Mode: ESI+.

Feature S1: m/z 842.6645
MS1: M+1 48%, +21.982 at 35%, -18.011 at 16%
High (above 40% of base peak)	701.645 [C46H85O4+]
Mid (10-40%)	95.086 [C7H11+]	81.070 [C6H9+]
Low (below 10%)	109.101 [C8H13+]	71.086 [C5H11+]	85.101 [C6H13+]	83.086 [C6H11+]	97.101 [C7H13+]
Result: Fragments are those of a phosphatidylethanolamine. Mass fits PE 43:2, C48H92NO8P, as [M+H]+. Sum composition; the individual chains are not resolved. Retention time: 8.0 min. Energy setting: 30.

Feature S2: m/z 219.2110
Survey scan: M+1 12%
High (above 40% of base peak)	107.086 [C8H11+]	219.211 [C16H27+ precursor]	121.101 [C9H13+ (C7H14 lost)]	141.001
Mid (10-40%)	135.117 [C10H15+ (C6H12 lost)]	95.049	93.070 [C7H9+]	163.148 [C12H19+ (C4H8 lost)]	95.086 [C7H11+]	149.133 [C11H17+ (C5H10 lost)]	79.054 [C6H7+]	109.101 [C8H13+]	81.070 [C6H9+]	105.045
Low (below 10%)	123.117 [C9H15+ (C7H12 lost)]	83.086 [C6H11+]	77.039 [C6H5+]	137.133 [C10H17+ (C6H10 lost)]
Result: Ion formula C16H27+; adduct and structure open. Retention time: 11.7 min. Energy setting: 30.

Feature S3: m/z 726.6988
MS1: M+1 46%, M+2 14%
High (above 40% of base peak)	369.336 [C23H45O3+]	397.368 [C25H49O3+]	691.660 [C45H87O4+ (H2O + NH3 lost)]
Mid (10-40%)	71.086 [C5H11+]	85.101 [C6H13+]	95.086 [C7H11+]	81.070 [C6H9+]	109.101 [C8H13+]	97.101 [C7H13+]	83.085 [C6H11+]
Low (below 10%)	123.117 [C9H15+]
Result: Lipid: DG 20:0_22:0 (C45H88O5, [M+NH4]+). Retention time: 9.7 min. Energy setting: 30.

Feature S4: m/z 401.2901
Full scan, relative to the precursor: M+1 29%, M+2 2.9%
High (above 40% of base peak)	95.086 [C7H11+]	239.237 [C16H31O+]	127.039 [C6H7O3+]	85.029 [C4H5O2+]	71.086 [C5H11+]	85.101 [C6H13+]	109.101 [C8H13+]	81.070 [C6H9+]	83.086 [C6H11+]	81.034 [C5H5O+]	109.029 [C6H5O2+]	383.280 [C22H39O5+ (H2O lost)]
Mid (10-40%)	97.029 [C5H5O2+]	123.117 [C9H15+]	97.101 [C7H13+]	99.044 [C5H7O2+]	137.133 [C10H17+]	145.049 [C6H9O4+]
Result: Ion formula C22H41O6+; adduct and structure open. Retention time: 8.3 min. Energy setting: 30.

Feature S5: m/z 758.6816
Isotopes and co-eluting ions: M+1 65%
High (above 40% of base peak)	81.070 [C6H9+]	95.086 [C7H11+]	109.101 [C8H13+]
Mid (10-40%)	121.101 [C9H13+]	107.086 [C8H11+]	149.133 [C11H17+]	93.070 [C7H9+]	135.117 [C10H15+]	184.074	123.117 [C9H15+]	119.086 [C9H11+]	161.133 [C12H17+]	105.070 [C8H9+]	147.117 [C11H15+]	163.148 [C12H19+]	79.054 [C6H7+]
Low (below 10%)	137.133 [C10H17+]	88.112
Result: Precursor ion composition C52H88NO2+; no structure assigned. Retention time: 9.1 min. Energy setting: 30.

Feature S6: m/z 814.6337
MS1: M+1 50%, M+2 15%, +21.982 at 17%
High (above 40% of base peak)	673.614 [C44H81O4+]
Mid (10-40%)	95.086 [C7H11+]	81.070 [C6H9+]
Low (below 10%)	109.101 [C8H13+]	71.086 [C5H11+]	123.117 [C9H15+]	85.101 [C6H13+]	83.086 [C6H11+]	97.101 [C7H13+]	306.279 [C20H36NO+]
Result: PE 41:2, C46H88NO8P, [M+H]+; phosphatidylethanolamine by its class-specific fragments. Retention time: 7.4 min. Energy setting: 30.

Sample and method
Sample origin: Arabidopsis thaliana
Acquired on: Thermo Q Exactive HF hybrid Orbitrap
Material: plant tissue
Method: lipidomics, CSH C18, positive mode
Title: Arabidopsis Nit1 knockout metabolomics
